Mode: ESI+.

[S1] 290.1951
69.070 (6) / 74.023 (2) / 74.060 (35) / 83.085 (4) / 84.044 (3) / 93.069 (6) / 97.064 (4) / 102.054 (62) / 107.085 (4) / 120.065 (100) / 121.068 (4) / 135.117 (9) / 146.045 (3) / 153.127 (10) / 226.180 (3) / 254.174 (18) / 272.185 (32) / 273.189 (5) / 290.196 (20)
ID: Likely formula C14H27NO5 ([M+H]+, ion C14H28NO5+). Class: Carboxylic acids and derivatives. RT = 6.8 min.
Chance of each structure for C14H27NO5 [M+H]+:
3-hydroxydecanoyl homoserine, CCCCCCCC(O)CC(=O)NC(CCO)C(=O)O (in silico): 12%
not listed: 88%
Peak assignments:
m/z 290.196 C14H28NO5+ precursor
m/z 272.185 C14H26NO4+ loss of H2O
m/z 254.174 C14H24NO3+ loss of 2 H2O
m/z 153.127 C10H17O+ loss of C4H11NO4
m/z 135.117 C10H15+ loss of C4H13NO5
m/z 120.065 C4H10NO3+ loss of C10H18O2
m/z 107.085 C8H11+ loss of C6H17NO5
m/z 102.054 C4H8NO2+ loss of C10H20O3
m/z 93.069 C7H9+ loss of C7H19NO5
m/z 74.060 C3H8NO+
m/z 69.070 C5H9+

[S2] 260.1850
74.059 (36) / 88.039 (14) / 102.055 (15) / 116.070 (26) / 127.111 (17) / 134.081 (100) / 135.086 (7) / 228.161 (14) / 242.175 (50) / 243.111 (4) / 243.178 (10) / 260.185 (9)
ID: Ion formula C13H26NO4+; adduct and structure open. RT = 7.2 min.
Peak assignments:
m/z 260.185 C13H26NO4+ precursor
m/z 242.175 C13H24NO3+ loss of H2O
m/z 134.081 C5H12NO3+ loss of C8H14O
m/z 127.111 C8H15O+ loss of C5H11NO3
m/z 116.070 C5H10NO2+ loss of C8H16O2
m/z 102.055 C4H8NO2+ loss of C9H18O2
m/z 88.039 C3H6NO2+ loss of C10H20O2
m/z 74.059 C3H8NO+ loss of C10H18O3

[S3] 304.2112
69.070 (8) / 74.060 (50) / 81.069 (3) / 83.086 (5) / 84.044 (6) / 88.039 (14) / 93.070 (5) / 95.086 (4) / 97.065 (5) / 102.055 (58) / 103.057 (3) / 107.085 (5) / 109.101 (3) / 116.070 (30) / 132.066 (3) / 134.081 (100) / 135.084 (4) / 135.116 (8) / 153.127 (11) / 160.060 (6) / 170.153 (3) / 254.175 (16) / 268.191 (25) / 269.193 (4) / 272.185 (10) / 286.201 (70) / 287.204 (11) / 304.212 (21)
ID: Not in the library, but it fragments like 3-hydroxydecanoyl homoserine (CCCCCCCC(O)CC(=O)NC(CCO)C(=O)O) offset by +14.0157 = +CH2. Ion C15H30NO5+, neutral C15H29NO5. Most simply one more CH2 (methylated form or homolog), position undetermined. The link is tentative. RT = 7.5 min.
Peak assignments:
m/z 304.212 C15H30NO5+ precursor
m/z 286.201 C15H28NO4+ loss of H2O
m/z 272.185 C14H26NO4+ loss of CH4O
m/z 268.191 C15H26NO3+ loss of 2 H2O
m/z 254.175 C14H24NO3+ loss of CH6O2
m/z 170.153 C10H20NO+ loss of C5H10O4
m/z 160.060 C6H10NO4+ loss of C9H20O
m/z 153.127 C10H17O+ loss of C5H13NO4
m/z 135.116 C10H15+ loss of C5H15NO5
m/z 134.081 C5H12NO3+ loss of C10H18O2
m/z 116.070 C5H10NO2+ loss of C10H20O3
m/z 109.101 C8H13+ loss of C7H17NO5
m/z 107.085 C8H11+ loss of C7H19NO5
m/z 102.055 C4H8NO2+
m/z 97.065 C6H9O+
m/z 95.086 C7H11+
m/z 93.070 C7H9+
m/z 88.039 C3H6NO2+
m/z 84.044 C4H6NO+
m/z 83.086 C6H11+
m/z 81.069 C6H9+
m/z 74.060 C3H8NO+
m/z 69.070 C5H9+

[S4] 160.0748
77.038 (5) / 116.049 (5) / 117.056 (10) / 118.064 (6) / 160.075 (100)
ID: Likely formula C10H9NO ([M+H]+, ion C10H10NO+). RT = 1.9 min.
Chance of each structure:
Hydroxymethylquinoline, Cc1cc(O)c2ccccc2n1 as [M+H]+: 25%
1-methyl-2-quinolinone, C[n+]1c(O)ccc2ccccc21 as [M+H]+: 6%
Echinopsine, C[n+]1ccc(O)c2ccccc21 as [M+H]+: 5%
8-Hydroxyquinaldine, Cc1ccc2cccc(O)c2n1 as [M+H]+: 3%
tiliquinol, Cc1ccc(O)c2ncccc12 as [M+H]+: 3%
not listed: 58%
Peak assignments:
m/z 160.075 C10H10NO+ precursor
m/z 118.064 C8H8N+ loss of C2H2O
m/z 117.056 C8H7N+•
m/z 116.049 C8H6N+ loss of C2H4O
m/z 77.038 C6H5+ loss of C4H5NO

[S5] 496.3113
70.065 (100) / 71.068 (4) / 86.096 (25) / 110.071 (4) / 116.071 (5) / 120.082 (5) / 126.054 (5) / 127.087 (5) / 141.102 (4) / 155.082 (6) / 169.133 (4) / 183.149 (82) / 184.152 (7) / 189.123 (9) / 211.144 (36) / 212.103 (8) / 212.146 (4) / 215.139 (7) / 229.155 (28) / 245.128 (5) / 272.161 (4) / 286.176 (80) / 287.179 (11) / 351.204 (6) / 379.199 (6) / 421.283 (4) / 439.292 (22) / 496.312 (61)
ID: Likely formula C24H41N5O6 ([M+H]+, ion C24H42N5O6+). RT = 4.5 min.
Peak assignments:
m/z 496.312 C24H42N5O6+ precursor
m/z 439.292 C22H39N4O5+ loss of C2H3NO
m/z 351.204 C22H27N2O2+ loss of C2H15N3O4
m/z 286.176 C13H24N3O4+
m/z 245.128 C14H17N2O2+
m/z 229.155 C11H21N2O3+
m/z 215.139 C10H19N2O3+
m/z 212.103 C9H14N3O3+
m/z 211.144 C11H19N2O2+
m/z 189.123 C8H17N2O3+
m/z 183.149 C10H19N2O+
m/z 155.082 C7H11N2O2+
m/z 127.087 C6H11N2O+
m/z 126.054 C6H8NO2+
m/z 116.071 C5H10NO2+
m/z 110.071 C5H8N3+
m/z 86.096 C5H12N+
m/z 70.065 C4H8N+

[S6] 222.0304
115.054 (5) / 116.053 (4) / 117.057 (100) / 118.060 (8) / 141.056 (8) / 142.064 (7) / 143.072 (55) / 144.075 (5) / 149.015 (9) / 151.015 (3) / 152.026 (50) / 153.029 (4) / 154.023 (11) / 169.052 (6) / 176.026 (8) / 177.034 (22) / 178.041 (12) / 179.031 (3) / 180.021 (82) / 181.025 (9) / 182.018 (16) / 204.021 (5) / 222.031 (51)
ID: Likely formula C11H8ClNO2 ([M+H]+, ion C11H9ClNO2+). Class: Indoles and derivatives. RT = 3.5 min.
Peak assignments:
m/z 222.031 C11H9ClNO2+ precursor
m/z 204.021 C11H7ClNO+ loss of H2O
m/z 180.021 C9H7ClNO+ loss of C2H2O
m/z 178.041 C10H9ClN+ loss of CO2
m/z 177.034 C10H8ClN+•
m/z 176.026 C10H7ClN+ loss of CH2O2
m/z 152.026 C8H7ClN+ loss of C3H2O2
m/z 149.015 C9H6Cl+ loss of C2H3NO2
m/z 143.072 C10H9N+•
m/z 142.064 C10H8N+ loss of CHClO2
m/z 117.057 C8H7N+•
m/z 115.054 C9H7+ loss of C2H2ClNO2

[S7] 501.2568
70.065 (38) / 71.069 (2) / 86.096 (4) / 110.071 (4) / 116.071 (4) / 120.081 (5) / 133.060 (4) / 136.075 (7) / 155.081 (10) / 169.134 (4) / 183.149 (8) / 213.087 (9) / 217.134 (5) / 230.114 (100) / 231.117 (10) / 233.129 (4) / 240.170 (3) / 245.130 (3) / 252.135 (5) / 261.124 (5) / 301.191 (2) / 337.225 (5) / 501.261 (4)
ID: Not annotated. RT = 5.1 min

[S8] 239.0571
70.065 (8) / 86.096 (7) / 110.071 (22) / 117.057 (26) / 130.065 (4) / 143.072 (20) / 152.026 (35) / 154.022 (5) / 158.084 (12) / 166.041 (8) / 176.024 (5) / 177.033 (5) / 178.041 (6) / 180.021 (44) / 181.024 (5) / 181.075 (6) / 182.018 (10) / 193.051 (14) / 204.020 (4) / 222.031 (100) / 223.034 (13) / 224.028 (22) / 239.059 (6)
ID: Likely formula C11H11ClN2O2 ([M+H]+, ion C11H12ClN2O2+). RT = 3.4 min.
Chance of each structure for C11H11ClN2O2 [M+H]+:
NC(Cc1c[nH]c2c(Cl)cccc12)C(=O)O: 15%
NC(Cc1c[nH]c2cc(Cl)ccc12)C(=O)O: 10%
5-chloro-dl-tryptophan, NC(Cc1c[nH]c2ccc(Cl)cc12)C(=O)O: 4%
2-amino-3-(4-chloro-1H-indol-3-yl)propanoic acid, NC(Cc1c[nH]c2cccc(Cl)c12)C(=O)O: 3%
not listed: 68%
Peak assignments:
m/z 239.059 C11H12ClN2O2+ precursor
m/z 222.031 C11H9ClNO2+ loss of NH3
m/z 204.020 C11H7ClNO+ loss of H2O + NH3
m/z 193.051 C10H10ClN2+ loss of CH2O2
m/z 180.021 C9H7ClNO+ loss of C2H5NO
m/z 178.041 C10H9ClN+ loss of CH3NO2
m/z 166.041 C9H9ClN+ loss of C2H3NO2
m/z 158.084 C10H10N2+•
m/z 152.026 C8H7ClN+ loss of C3H5NO2
m/z 143.072 C10H9N+•
m/z 130.065 C9H8N+ loss of C2H4ClNO2
m/z 117.057 C8H7N+•
m/z 70.065 C4H8N+ loss of C7H4ClNO2

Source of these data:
Species: Burkholderia
Instrument: impact
This injection: medium: LB; extract: solid-phase extraction; time: 48 h
Title: Burkholderia trimethoprim LB
MassIVE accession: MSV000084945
